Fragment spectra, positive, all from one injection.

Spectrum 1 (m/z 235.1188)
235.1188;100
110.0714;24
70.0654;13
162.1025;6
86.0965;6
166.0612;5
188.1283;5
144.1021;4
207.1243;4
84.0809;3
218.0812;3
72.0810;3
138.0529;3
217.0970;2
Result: Ion formula C11H15N4O2+; adduct and structure open. Estimated probability 0.99. Observed at 0.4 min.
Peaks: 235.1188: precursor | 207.1243: C10H15N4O+ (CO lost) | 166.0612: C7H8N3O2+ (C4H7N lost) | 162.1025: C9H12N3+ (C2H3NO2 lost) | 138.0529: C5H6N4O+• | 110.0714: C5H8N3+ | 86.0965: C5H12N+ | 84.0809: C5H10N+ | 72.0810: C4H10N+ | 70.0654: C4H8N+

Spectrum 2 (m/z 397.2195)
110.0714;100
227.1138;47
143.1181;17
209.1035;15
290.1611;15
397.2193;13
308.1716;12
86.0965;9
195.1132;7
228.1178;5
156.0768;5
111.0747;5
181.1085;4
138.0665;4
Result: Likely formula C17H28N6O5 ([M+H]+, ion C17H29N6O5+). Estimated probability 0.99. Observed at 0.5 min.
Peaks: 397.2193: precursor | 308.1716: C14H22N5O3+ (C3H7NO2 lost) | 290.1611: C14H20N5O2+ | 227.1138: C9H15N4O3+ | 209.1035: C9H13N4O2+ | 195.1132: C10H15N2O2+ | 156.0768: C6H10N3O2+ | 143.1181: C7H15N2O+ | 110.0714: C5H8N3+ | 86.0965: C5H12N+
Possible structures for C17H28N6O5 [M+H]+ (probability): 0.12 CC(C)CC(NC(=O)CN)C(=O)NC(Cc1cnc[nH]1)C(=O)NC(C)C(=O)O (in silico) | 0.10 CCC(C)C(NC(=O)CN)C(=O)NC(Cc1cnc[nH]1)C(=O)NC(C)C(=O)O (in silico) | 0.78 not listed

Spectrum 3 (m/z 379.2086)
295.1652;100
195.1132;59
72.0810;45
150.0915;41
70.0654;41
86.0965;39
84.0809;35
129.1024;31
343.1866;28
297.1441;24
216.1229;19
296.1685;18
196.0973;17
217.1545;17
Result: Likely formula C16H30N2O8 ([M+H]+, ion C16H31N2O8+). Class: Carboxylic acids and derivatives. Estimated probability 0.92. Observed at 0.5 min.
Peaks: 343.1866: C16H27N2O6+ (2 H2O lost) | 297.1441: C14H21N2O5+ (C2H10O3 lost) | 295.1652: C15H23N2O4+ (CH8O4 lost) | 217.1545: C10H21N2O3+ | 216.1229: C10H18NO4+ | 196.0973: C10H14NO3+ | 195.1132: C10H15N2O2+ | 150.0915: C9H12NO+ | 129.1024: C6H13N2O+ | 86.0965: C5H12N+ | 84.0809: C5H10N+ | 72.0810: C4H10N+ | 70.0654: C4H8N+
Possible structures for C16H30N2O8 [M+H]+ (probability): 0.12 CC(C)C(NC(=O)C(NCC(=O)C(O)C(O)C(O)CO)C(C)C)C(=O)O (in silico) | 0.04 CC(C)C(NC(=O)C(NCC1(O)OC(CO)C(O)C1O)C(C)C)C(=O)O (in silico) | 0.84 not listed

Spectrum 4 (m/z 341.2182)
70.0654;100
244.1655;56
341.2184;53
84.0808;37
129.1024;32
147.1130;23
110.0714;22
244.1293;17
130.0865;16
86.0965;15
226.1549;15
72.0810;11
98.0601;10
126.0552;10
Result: prolylprolyllysine, C16H28N4O4, [M+H]+, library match (level 2). SMILES NCCCCC(NC(=O)C1CCCN1C(=O)C1CCCN1)C(=O)O. Observed at 0.4 min.
Peaks: 341.2184: precursor | 244.1655: C11H22N3O3+ (*N1CCCC1C(=O)NC(CCCCN)C(=O)O) | 226.1549: C11H20N3O2+ | 147.1130: C6H15N2O2+ (*NC(CCCCN)C(=O)O) | 130.0865: C6H12NO2+ (*C(CCCCN)C(=O)O) | 129.1024: C6H13N2O+ | 126.0552: C6H8NO2+ | 110.0714: C5H8N3+ | 98.0601: C5H8NO+ (*C(=O)C1CCCN1) | 86.0965: C5H12N+ | 84.0808: C5H10N+ | 72.0810: C4H10N+ | 70.0654: C4H8N+ pyrrolinium (proline/pyrrolidine immonium)

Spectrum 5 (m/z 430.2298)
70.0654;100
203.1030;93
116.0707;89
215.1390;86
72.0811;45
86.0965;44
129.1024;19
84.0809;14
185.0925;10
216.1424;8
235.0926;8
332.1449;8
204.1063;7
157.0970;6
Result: Likely formula C18H31N5O7 ([M+H]+, ion C18H32N5O7+). Estimated probability 0.94. Observed at 0.4 min.
Peaks: 332.1449: C13H22N3O7+ (C5H10N2 lost) | 235.0926: C8H15N2O6+ | 215.1390: C10H19N2O3+ | 203.1030: C8H15N2O4+ | 185.0925: C8H13N2O3+ | 157.0970: C7H13N2O2+ | 129.1024: C6H13N2O+ | 116.0707: C5H10NO2+ | 86.0965: C5H12N+ | 84.0809: C5H10N+ | 72.0811: C4H10N+ | 70.0654: C4H8N+

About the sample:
Organism: Lactobacillus rhamnosus
Acquired on: Q Exactive
Preparation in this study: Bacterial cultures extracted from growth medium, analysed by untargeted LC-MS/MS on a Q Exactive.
Material: bacterial culture
Time: 72 h
Treatment: bile acids added
Strain: G000195375 | Lacticaseibacillus rhamnosus ATCC 8530
Dataset: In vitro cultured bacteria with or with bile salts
